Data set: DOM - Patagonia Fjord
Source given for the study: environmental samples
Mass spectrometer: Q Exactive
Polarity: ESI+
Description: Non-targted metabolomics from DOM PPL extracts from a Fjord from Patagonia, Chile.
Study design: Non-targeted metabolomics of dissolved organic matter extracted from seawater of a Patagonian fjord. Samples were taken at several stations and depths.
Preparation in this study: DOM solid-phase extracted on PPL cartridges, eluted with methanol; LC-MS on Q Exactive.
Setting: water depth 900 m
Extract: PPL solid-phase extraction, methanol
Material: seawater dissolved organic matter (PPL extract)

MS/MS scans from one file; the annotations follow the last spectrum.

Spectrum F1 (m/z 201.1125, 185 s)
81.0700	11	C6H9+
85.0649	5	C5H9O+
93.0699	6	C7H9+
95.0855	16	C7H11+
97.0648	10	C6H9O+
99.0440	100	C5H7O2+
99.0804	5	C6H11O+
105.0699	5	C8H9+ loss of C2H8O4
109.0648	37	C7H9O+ loss of C3H8O3
109.1011	5	C8H13+ loss of C2H4O4
119.0855	7
123.0804	29
125.0597	10	C7H9O2+ loss of C3H8O2
127.0753	24	C7H11O2+ loss of C3H6O2
137.0960	17
141.0909	58	C8H13O2+ loss of C2H4O2
147.0804	8
151.0753	5
155.1066	28	C9H15O2+ loss of CH2O2
165.0910	30	C10H13O2+ loss of 2 H2O
183.1015	62	C10H15O3+ loss of H2O
201.1098	6	C10H17O4+ precursor
Spectrum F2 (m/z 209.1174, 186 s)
79.0545	4	C6H7+
81.0701	11	C6H9+
93.0700	6	C7H9+
95.0492	4
99.0441	100	C5H7O2+
105.0699	5	C8H9+
107.0856	13	C8H11+
109.0649	21	C7H9O+
119.0856	4
121.0648	4
121.1012	9
123.0804	22
131.0855	13	C10H11+ loss of C2H6O3
135.0805	5
145.1012	10
149.0962	26
151.0755	20	C9H11O2+ loss of C3H6O
163.1118	9	C11H15O+ loss of CH2O2
167.1068	5	C10H15O2+ loss of C2H2O
173.0961	4	C12H13O+ loss of 2 H2O
191.1064	12	C12H15O2+ loss of H2O
209.1170	11	C12H17O3+ precursor
Spectrum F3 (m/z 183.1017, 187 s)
79.0543	5	C6H7+
81.0700	14	C6H9+
93.0698	30	C7H9+ loss of C3H6O3
95.0491	4	C6H7O+ loss of C4H8O2
95.0854	34	C7H11+ loss of C3H4O3
97.0647	33	C6H9O+ loss of C4H6O2
99.0439	75	C5H7O2+ loss of C5H8O
101.0596	5	C5H9O2+ loss of C5H6O
105.0697	4
109.0647	5	C7H9O+ loss of C3H6O2
109.1011	22	C8H13+ loss of C2H2O3
113.0595	4	C6H9O2+ loss of C4H6O
119.0854	20	C9H11+ loss of CH2O2 + H2O
123.0803	52
125.0595	100	C7H9O2+ loss of C3H6O
127.0751	15	C7H11O2+ loss of C3H4O
137.0959	64	C9H13O+ loss of CH2O2
141.0908	11	C8H13O2+ loss of C2H2O
147.0802	24	C10H11O+ loss of 2 H2O
155.1065	29	C9H15O2+ loss of CO
165.0908	75	C10H13O2+ loss of H2O
183.1013	44	C10H15O3+ precursor
Spectrum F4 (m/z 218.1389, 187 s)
81.0699	1
93.0698	2
95.0854	3
97.0648	1
99.0439	33	C5H7O2+
109.1011	1
119.0854	2
123.0803	7
125.0596	4	C7H9O2+ loss of C3H11NO2
127.0752	8	C7H11O2+ loss of C3H9NO2
137.0959	7	C9H13O+ loss of CH7NO3
141.0908	5	C8H13O2+ loss of C2H7NO2
147.0802	3
155.1065	15	C9H15O2+ loss of CH5NO2
165.0909	26	C10H13O2+ loss of 2 H2O + NH3
183.1013	100	C10H15O3+ loss of H2O + NH3
Spectrum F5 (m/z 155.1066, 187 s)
79.0544	5	C6H7+ loss of C3H8O2
81.0337	2
81.0701	10	C6H9+ loss of C3H6O2
83.0856	3
85.0649	11	C5H9O+ loss of C4H6O
91.0543	3
93.0700	37	C7H9+ loss of C2H6O2
95.0492	86	C6H7O+ loss of C3H8O
95.0855	28	C7H11+ loss of C2H4O2
97.0648	51	C6H9O+ loss of C3H6O
99.0441	100	C5H7O2+ loss of C4H8
107.0855	3
109.0648	17	C7H9O+ loss of C2H6O
109.1012	19	C8H13+ loss of CH2O2
111.0804	2
113.0597	4	C6H9O2+ loss of C3H6
113.9637	5
119.0855	5	C9H11+ loss of 2 H2O
127.0752	3
137.0597	6
137.0961	16	C9H13O+ loss of H2O
155.1066	43	C9H15O2+ precursor
Spectrum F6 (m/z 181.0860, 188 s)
79.0544	8	C6H7+
83.0493	17	C5H7O+ loss of C5H6O2
91.0542	12	C7H7+ loss of C3H6O3
93.0699	57	C7H9+ loss of C3H4O3
95.0492	25	C6H7O+ loss of C4H6O2
99.0441	24	C5H7O2+ loss of C5H6O
107.0855	23	C8H11+ loss of C2H2O3
111.0804	18	C7H11O+ loss of C3H2O2
117.0699	7	C9H9+ loss of CH2O2 + H2O
121.0648	35
121.1012	9
123.0440	45	C7H7O2+ loss of C3H6O
123.0804	9
129.0384	36
135.0804	57
138.0437	56
139.0753	28	C8H11O2+ loss of C2H2O
141.0545	33	C7H9O3+ loss of C3H4
147.0491	6
153.0910	10	C9H13O2+ loss of CO
163.0753	37	C10H11O2+ loss of H2O
181.0858	100	C10H13O3+ precursor
Spectrum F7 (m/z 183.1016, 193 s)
79.0544	4
81.0700	12	C6H9+
93.0699	39	C7H9+ loss of C3H6O3
95.0491	3
95.0855	29	C7H11+ loss of C3H4O3
97.0648	47	C6H9O+ loss of C4H6O2
99.0440	53	C5H7O2+ loss of C5H8O
101.0597	5	C5H9O2+ loss of C5H6O
105.0698	4	C8H9+ loss of C2H6O3
109.0647	4
109.1011	14	C8H13+ loss of C2H2O3
113.0596	4
119.0854	18	C9H11+ loss of CH2O2 + H2O
123.0803	52
125.0596	100	C7H9O2+ loss of C3H6O
127.0752	11	C7H11O2+ loss of C3H4O
137.0960	61	C9H13O+ loss of CH2O2
141.0908	9	C8H13O2+ loss of C2H2O
147.0803	22	C10H11O+ loss of 2 H2O
155.1065	19	C9H15O2+ loss of CO
165.0909	72	C10H13O2+ loss of H2O
183.1014	39	C10H15O3+ precursor
Spectrum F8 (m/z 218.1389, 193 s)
81.0699	1
93.0698	2
95.0854	4
97.0647	1
99.0439	34	C5H7O2+
109.1011	2
119.0854	3
123.0802	8
125.0595	5	C7H9O2+ loss of C3H11NO2
127.0751	8	C7H11O2+ loss of C3H9NO2
137.0959	9	C9H13O+ loss of CH7NO3
141.0908	5	C8H13O2+ loss of C2H7NO2
147.0802	3
155.1065	15	C9H15O2+ loss of CH5NO2
165.0908	29	C10H13O2+ loss of 2 H2O + NH3
183.1013	100	C10H15O3+ loss of H2O + NH3
201.1117	1
Spectrum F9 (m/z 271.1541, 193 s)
81.0700	7	C6H9+
95.0492	7	C6H7O+
99.0441	100	C5H7O2+
107.0855	8	C8H11+
109.0648	20	C7H9O+
123.0804	6
131.0855	8	C10H11+
133.1011	6
135.0803	13
149.0961	14
153.0910	9	C9H13O2+
159.0805	38	C11H11O+
167.1066	7	C10H15O2+
175.1117	12	C12H15O+ loss of C2H8O4
177.0910	6	C11H13O2+ loss of C3H10O3
191.1065	10	C12H15O2+ loss of C2H8O3
193.1223	9	C12H17O2+ loss of C2H6O3
199.1116	6	C14H15O+ loss of H8O4
209.1172	19	C12H17O3+ loss of C2H6O2
217.1223	14	C14H17O2+ loss of 3 H2O
235.1328	14	C14H19O3+ loss of 2 H2O
253.1434	8	C14H21O4+ loss of H2O
Spectrum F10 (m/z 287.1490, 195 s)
95.0856	7	C7H11+
97.0649	10	C6H9O+
99.0441	8	C5H7O2+
101.0598	23	C5H9O2+
109.0649	7	C7H9O+
111.0805	11	C7H11O+
113.0597	7	C6H9O2+
115.0754	7	C6H11O2+
123.0805	8
125.0598	100	C7H9O2+
127.0754	26	C7H11O2+
129.0547	8	C6H9O3+
139.0753	14	C8H11O2+
175.1118	7	C12H15O+
187.1116	9	C13H15O+
191.1066	8	C12H15O2+ loss of C2H8O4
205.1225	14	C13H17O2+ loss of CH6O4
209.1173	34	C12H17O3+ loss of C2H6O3
215.1067	10	C14H15O2+ loss of H8O4
233.1174	13	C14H17O3+ loss of 3 H2O
251.1279	46	C14H19O4+ loss of 2 H2O
269.1385	15	C14H21O5+ loss of H2O
Spectrum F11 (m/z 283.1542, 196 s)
89.0598	45	C4H9O2+
95.0492	45	C6H7O+
99.0441	92	C5H7O2+
109.0648	47	C7H9O+
123.0804	68
125.0597	78	C7H9O2+
145.1012	48
149.0961	25
155.0704	25	C8H11O3+
159.1169	48	C12H15+
161.0961	32	C11H13O+
187.1117	90	C13H15O+ loss of C2H8O4
189.0910	58	C12H13O2+ loss of C3H10O3
201.1273	58	C14H17O+ loss of CH6O4
205.1223	59	C13H17O2+ loss of C2H6O3
207.1015	42	C12H15O3+ loss of C3H8O2
219.1379	35	C14H19O2+ loss of CH2O2 + H2O
225.1122	51	C12H17O4+ loss of C3H6O
229.1224	69	C15H17O2+ loss of 3 H2O
247.1329	100	C15H19O3+ loss of 2 H2O
265.1437	57	C15H21O4+ loss of H2O
283.1526	54	C15H23O5+ precursor
Spectrum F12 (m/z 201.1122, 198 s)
81.0700	8	C6H9+
85.0649	3
93.0699	8	C7H9+
95.0491	5	C6H7O+
95.0855	17	C7H11+
97.0648	7	C6H9O+
99.0440	100	C5H7O2+
105.0698	3
109.0648	9	C7H9O+ loss of C3H8O3
109.1011	7	C8H13+ loss of C2H4O4
113.0960	5	C7H13O+ loss of C3H4O3
119.0854	12	C9H11+ loss of CH6O4
123.0803	24
125.0596	15	C7H9O2+ loss of C3H8O2
127.0752	22	C7H11O2+ loss of C3H6O2
137.0960	25	C9H13O+ loss of CH2O2 + H2O
141.0909	21	C8H13O2+ loss of C2H4O2
147.0803	10	C10H11O+ loss of 3 H2O
155.1065	29	C9H15O2+ loss of CH2O2
165.0909	36	C10H13O2+ loss of 2 H2O
183.1014	62	C10H15O3+ loss of H2O
201.1096	4
Spectrum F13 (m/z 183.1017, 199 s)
79.0544	5	C6H7+
81.0700	14	C6H9+
93.0699	36	C7H9+ loss of C3H6O3
95.0491	5	C6H7O+ loss of C4H8O2
95.0855	35	C7H11+ loss of C3H4O3
97.0648	44	C6H9O+ loss of C4H6O2
99.0440	58	C5H7O2+ loss of C5H8O
101.0596	5	C5H9O2+ loss of C5H6O
105.0698	5	C8H9+ loss of C2H6O3
109.0647	5	C7H9O+ loss of C3H6O2
109.1011	18	C8H13+ loss of C2H2O3
113.0596	5	C6H9O2+ loss of C4H6O
119.0854	21	C9H11+ loss of CH2O2 + H2O
123.0803	58
125.0596	100	C7H9O2+ loss of C3H6O
127.0752	11	C7H11O2+ loss of C3H4O
137.0959	62	C9H13O+ loss of CH2O2
141.0908	9	C8H13O2+ loss of C2H2O
147.0803	24	C10H11O+ loss of 2 H2O
155.1065	23	C9H15O2+ loss of CO
165.0909	80	C10H13O2+ loss of H2O
183.1014	41	C10H15O3+ precursor
Spectrum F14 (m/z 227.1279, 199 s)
93.0699	48	C7H9+
95.0491	32	C6H7O+
99.0440	67	C5H7O2+
107.0855	46	C8H11+
109.0648	83	C7H9O+
111.0804	23	C7H11O+
121.0648	21
121.1011	65
123.0804	88
131.0855	23	C10H11+ loss of C2H8O4
135.0804	64
145.1011	29
149.0961	100
151.0753	34	C9H11O2+ loss of C3H8O2
163.1117	56	C11H15O+ loss of CH2O2 + H2O
165.0910	48	C10H13O2+ loss of C2H6O2
167.1066	38	C10H15O2+ loss of C2H4O2
169.0858	73	C9H13O3+ loss of C3H6O
191.1065	66	C12H15O2+ loss of 2 H2O
195.0627	39
209.1171	84	C12H17O3+ loss of H2O
227.1265	46	C12H19O4+ precursor
Spectrum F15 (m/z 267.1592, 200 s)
99.0440	17	C5H7O2+
101.0597	11	C5H9O2+
107.0855	7	C8H11+
109.0648	8	C7H9O+
111.0804	8	C7H11O+
121.1011	11
123.0804	14
125.0596	13	C7H9O2+
145.1011	7
149.0961	16
163.1116	7	C11H15O+
167.1066	13	C10H15O2+
171.1167	8	C13H15+ loss of C2H8O4
179.1046	10
189.1272	15	C13H17O+ loss of C2H6O3
191.1065	24	C12H15O2+ loss of C3H8O2
207.1378	12	C13H19O2+ loss of C2H4O2
209.0784	13
209.1171	100	C12H17O3+ loss of C3H6O
231.1378	14	C15H19O2+ loss of 2 H2O
249.1482	40	C15H21O3+ loss of H2O
267.1588	29	C15H23O4+ precursor
Spectrum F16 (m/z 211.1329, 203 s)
81.0700	1
93.0699	8	C7H9+
95.0491	44	C6H7O+
95.0854	4
99.0440	100	C5H7O2+
105.0698	2
107.0854	3
109.0647	26	C7H9O+
109.1011	3
111.0803	3
123.0803	2
133.1010	8
135.0803	16
151.0754	3
151.1116	11	C10H15O+ loss of C2H4O2
153.0909	11	C9H13O2+ loss of C3H6O
165.0909	1
169.1222	27	C10H17O2+ loss of C2H2O
175.1116	5	C12H15O+ loss of 2 H2O
193.0855	2
193.1220	4
211.1320	5	C12H19O3+ precursor
Spectrum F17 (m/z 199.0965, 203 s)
79.0544	6	C6H7+
81.0701	5	C6H9+
83.0493	5	C5H7O+
93.0699	21	C7H9+
95.0492	100	C6H7O+
95.0855	5	C7H11+
97.0648	18	C6H9O+
99.0441	24	C5H7O2+
107.0856	13	C8H11+ loss of C2H4O4
109.0648	14	C7H9O+ loss of C3H6O3
111.0804	27	C7H11O+ loss of C3H4O3
121.0648	22
121.1012	7
123.0804	18
125.0597	9	C7H9O2+ loss of C3H6O2
135.0804	35
139.0753	59	C8H11O2+ loss of C2H4O2
141.0545	59	C7H9O3+ loss of C3H6O
153.0910	24	C9H13O2+ loss of CH2O2
163.0753	25	C10H11O2+ loss of 2 H2O
181.0859	59	C10H13O3+ loss of H2O
199.0964	12	C10H15O4+ precursor
Spectrum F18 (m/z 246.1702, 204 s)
93.0699	3
95.0491	100	C6H7O+
95.0855	4	C7H11+
99.0440	38	C5H7O2+
109.0648	15	C7H9O+
123.0804	2
125.0597	3
127.0753	2
133.1012	4
135.0804	7
151.0756	4
151.1117	12	C10H15O+ loss of C2H9NO3
153.0910	84	C9H13O2+ loss of C3H11NO2
165.0910	4
169.1223	20	C10H17O2+ loss of C2H7NO2
175.1117	3
183.1016	5	C10H15O3+ loss of C2H9NO
193.0860	6
193.1222	5	C12H17O2+ loss of 2 H2O + NH3
211.0979	7
211.1327	31	C12H19O3+ loss of H2O + NH3
229.1071	2
Spectrum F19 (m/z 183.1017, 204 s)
81.0700	16	C6H9+
83.0492	5	C5H7O+
93.0699	36	C7H9+ loss of C3H6O3
95.0491	7	C6H7O+ loss of C4H8O2
95.0855	38	C7H11+ loss of C3H4O3
97.0647	40	C6H9O+ loss of C4H6O2
99.0440	57	C5H7O2+ loss of C5H8O
101.0597	5	C5H9O2+ loss of C5H6O
105.0698	7	C8H9+ loss of C2H6O3
109.0647	7	C7H9O+ loss of C3H6O2
109.1011	18	C8H13+ loss of C2H2O3
119.0854	26	C9H11+ loss of CH2O2 + H2O
123.0803	68
125.0596	100	C7H9O2+ loss of C3H6O
127.0752	11	C7H11O2+ loss of C3H4O
137.0959	65	C9H13O+ loss of CH2O2
141.0908	10	C8H13O2+ loss of C2H2O
147.0803	31	C10H11O+ loss of 2 H2O
155.1065	24	C9H15O2+ loss of CO
165.0909	86	C10H13O2+ loss of H2O
168.0601	10
183.1014	40	C10H15O3+ precursor
Spectrum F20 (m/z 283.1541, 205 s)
95.0491	100	C6H7O+
99.0440	70	C5H7O2+
107.0855	22	C8H11+
109.0648	27	C7H9O+
119.0855	12	C9H11+
123.0803	17
145.1011	19
147.0803	19	C10H11O+
149.0961	15
153.0909	38	C9H13O2+
159.1168	13	C12H15+
161.0960	12	C11H13O+
165.0909	12	C10H13O2+
187.1116	19	C13H15O+ loss of C2H8O4
189.0909	20	C12H13O2+ loss of C3H10O3
205.1222	22	C13H17O2+ loss of C2H6O3
207.1015	19	C12H15O3+ loss of C3H8O2
229.1222	13	C15H17O2+ loss of 3 H2O
247.1328	35	C15H19O3+ loss of 2 H2O
265.1052	16
265.1432	25	C15H21O4+ loss of H2O
283.1517	33	C15H23O5+ precursor
Spectrum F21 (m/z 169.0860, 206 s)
79.0543	3	C6H7+ loss of C3H6O3
81.0700	9	C6H9+ loss of C3H4O3
83.0492	2	C5H7O+ loss of C4H6O2
91.0542	2	C7H7+ loss of C2H6O3
93.0699	1	C7H9+ loss of C2H4O3
95.0854	3
99.0440	3	C5H7O2+ loss of C4H6O
105.0698	2	C8H9+ loss of CH2O2 + H2O
107.0855	6	C8H11+ loss of CH2O3
109.0648	100	C7H9O+ loss of C2H4O2
111.0439	54	C6H7O2+ loss of C3H6O
111.0801	3	C7H11O+ loss of C2H2O2
123.0803	36
141.0908	3
151.0752	30	C9H11O2+ loss of H2O
169.0857	4	C9H13O3+ precursor
Spectrum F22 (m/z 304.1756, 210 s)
95.0855	5	C7H11+
97.0648	5	C6H9O+
99.0440	5	C5H7O2+
101.0597	17	C5H9O2+
111.0804	7	C7H11O+
113.0597	8	C6H9O2+
123.0804	7
125.0597	100	C7H9O2+
127.0753	30	C7H11O2+
129.0545	10	C6H9O3+
139.0753	16	C8H11O2+
141.0909	6	C8H13O2+
173.0961	4	C12H13O+
187.1116	6	C13H15O+
191.1067	7	C12H15O2+
205.1223	12	C13H17O2+ loss of CH9NO4
209.1172	41	C12H17O3+ loss of C2H9NO3
215.1067	10	C14H15O2+ loss of H11NO4
233.1172	15	C14H17O3+ loss of H9NO3
251.1278	79	C14H19O4+ loss of 2 H2O + NH3
269.1383	53	C14H21O5+ loss of H2O + NH3
287.1487	14	C14H23O6+ loss of NH3
Spectrum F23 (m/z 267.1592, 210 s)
93.0699	14	C7H9+
99.0440	27	C5H7O2+
101.0597	20	C5H9O2+
109.0648	12	C7H9O+
111.0804	15	C7H11O+
121.1011	24
123.0803	25
125.0597	20	C7H9O2+
141.0908	15	C8H13O2+
145.1010	13
149.0961	29
163.1116	13	C11H15O+
167.1066	23	C10H15O2+
171.1167	15	C13H15+ loss of C2H8O4
173.0960	13	C12H13O+ loss of C3H10O3
189.1272	33	C13H17O+ loss of C2H6O3
191.1065	41	C12H15O2+ loss of C3H8O2
207.1378	24	C13H19O2+ loss of C2H4O2
209.1171	100	C12H17O3+ loss of C3H6O
231.1378	27	C15H19O2+ loss of 2 H2O
249.1483	65	C15H21O3+ loss of H2O
267.1593	23	C15H23O4+ precursor
Spectrum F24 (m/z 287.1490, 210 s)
95.0855	6	C7H11+
97.0649	8	C6H9O+
99.0441	7	C5H7O2+
101.0598	22	C5H9O2+
111.0805	10	C7H11O+
113.0597	7	C6H9O2+
123.0804	8
125.0597	100	C7H9O2+
127.0753	25	C7H11O2+
129.0546	8	C6H9O3+
139.0753	14	C8H11O2+
141.0910	5	C8H13O2+
173.0961	5	C12H13O+
187.1117	7	C13H15O+
191.1067	8	C12H15O2+ loss of C2H8O4
205.1224	13	C13H17O2+ loss of CH6O4
209.1173	37	C12H17O3+ loss of C2H6O3
215.1067	9	C14H15O2+ loss of H8O4
233.1175	13	C14H17O3+ loss of 3 H2O
251.1281	45	C14H19O4+ loss of 2 H2O
269.1385	13	C14H21O5+ loss of H2O
287.1449	5
Spectrum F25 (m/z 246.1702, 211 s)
93.0699	9	C7H9+
95.0491	54	C6H7O+
95.0855	9	C7H11+
99.0440	100	C5H7O2+
99.0803	2
107.0855	4	C8H11+
109.0648	36	C7H9O+
109.1011	3
111.0804	5	C7H11O+
119.0854	2
123.0804	6
133.1011	20
135.0803	53
151.1117	29	C10H15O+ loss of C2H9NO3
153.0909	50	C9H13O2+ loss of C3H11NO2
169.1223	46	C10H17O2+ loss of C2H7NO2
175.1117	22	C12H15O+ loss of H9NO3
193.0861	4
193.1222	41	C12H17O2+ loss of 2 H2O + NH3
211.0968	5
211.1328	57	C12H19O3+ loss of H2O + NH3
229.1434	5	C12H21O4+ loss of NH3

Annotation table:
F1 (201.1125): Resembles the [M+H-H2O]+ spectrum of 3-hydroxy-4-decenoic acid (CCCCCC=CC(O)CC(=O)O, m/z 169.1223); the precursor differs by +O2. That gives C10H17O4+. The link is tentative.
F2 (209.1174): Ion formula C12H17O3+; adduct and structure open. Confidence 1.00.
F3 (183.1017): Ion formula C10H15O3+; adduct and structure open.
F4 (218.1389): Ion formula C10H20NO4+; adduct and structure open. Confidence 1.00.
F5 (155.1066): Ion formula C9H15O2+; adduct and structure open. May be an in-source fragment. Confidence 1.00.
F6 (181.0860): Ion formula C10H13O3+; adduct and structure open. Confidence 1.00.
F7 (183.1016): Ion formula C10H15O3+; adduct and structure open. Confidence 1.00.
F8 (218.1389): Ion C10H20NO4+, likely [M+NH4]+ of C10H16O4; structure open.
Candidates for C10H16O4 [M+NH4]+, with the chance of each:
  0.22 6,9-dioxo-decanoic acid, CC(=O)CCC(=O)CCCCC(=O)O
  0.78 other
F9 (271.1541): Ion formula C14H23O5+; adduct and structure open. Confidence 1.00.
F10 (287.1490): Ion formula C14H23O6+; adduct and structure open.
F11 (283.1542): Ion formula C15H23O5+; adduct and structure open. Confidence 1.00.
F12 (201.1122): Ion C10H17O4+, likely [M+H]+ of C10H16O4; structure open. Confidence 0.92.
Candidates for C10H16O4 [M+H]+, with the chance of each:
  0.31 6,9-dioxo-decanoic acid, CC(=O)CCC(=O)CCCCC(=O)O
  0.69 other
F13 (183.1017): Ion formula C10H15O3+; adduct and structure open. Confidence 1.00.
F14 (227.1279): Ion formula C12H19O4+; adduct and structure open.
F15 (267.1592): Ion formula C15H23O4+; adduct and structure open.
F16 (211.1329): Ion formula C12H19O3+; adduct and structure open.
F17 (199.0965): Ion C10H15O4+, likely [M+H]+ of C10H14O4; structure open. Confidence 0.86.
F18 (246.1702): Ion C12H24NO4+, likely [M+NH4]+ of C12H20O4; structure open.
Candidates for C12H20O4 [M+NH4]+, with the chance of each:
  0.11 CC(=O)CCC(=O)CCCCCCC(=O)O (in silico)
  0.89 other
F19 (183.1017): Ion formula C10H15O3+; adduct and structure open.
F20 (283.1541): Ion formula C15H23O5+; adduct and structure open.
F21 (169.0860): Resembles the [M+H-H2O]+ spectrum of 3-hydroxy-4,6-nonadienoic acid (CCC=CC=CC(O)CC(=O)O, m/z 153.0910); the precursor differs by +O. Ion formula C9H13O3+. The formula is firmer than the structure.
F22 (304.1756): Ion C14H26NO6+, likely [M+NH4]+ of C14H22O6; structure open. Confidence 0.98.
F23 (267.1592): Ion formula C15H23O4+; adduct and structure open.
F24 (287.1490): Ion C14H23O6+, likely [M+H]+ of C14H22O6; structure open.
F25 (246.1702): Ion formula C12H24NO4+; adduct and structure open. Confidence 1.00.
